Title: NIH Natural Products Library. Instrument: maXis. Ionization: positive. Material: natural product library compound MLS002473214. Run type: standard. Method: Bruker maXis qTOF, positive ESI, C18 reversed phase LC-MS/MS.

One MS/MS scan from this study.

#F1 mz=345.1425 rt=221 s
{(189.053, 100.0) (127.088, 45.3)[C6H11N2O+ from *N1CCC(C(N)=O)CC1] (258.084, 34.5) (112.076, 32.7)[C6H10NO+] (159.044, 29.6)[C10H7O2+ from *c1ccc2c(C)cc(=O)oc2c1] (103.053, 27.0)[C8H7+] (161.062, 25.7)[C10H9O2+ from *c1ccc2c(C)cc(=O)oc2c1] (98.061, 22.5)[C5H8NO+] (191.065, 21.7)[C6H11N2O5+ (C12H10 lost)] (190.064, 20.4) (121.066, 19.9)[C8H9O+] (131.051, 17.5) (217.055, 17.0) (141.104, 16.2)[C7H13N2O+] (272.128, 16.0)[C16H18NO3+ (C2H3NO2 lost)] (128.092, 15.7) (301.124, 15.7) (118.078, 15.4)}
What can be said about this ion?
C18H20N2O5, seen as [M+H]+; assigned to Cc1cc(=O)oc2cc(OCC(=O)N3CCC(C(N)=O)CC3)ccc12. Class: Coumarins and derivatives. Estimated probability 0.90.
Candidates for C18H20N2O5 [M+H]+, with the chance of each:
- 0.90 Cc1cc(=O)oc2cc(OCC(=O)N3CCC(C(N)=O)CC3)ccc12
- 0.10 other
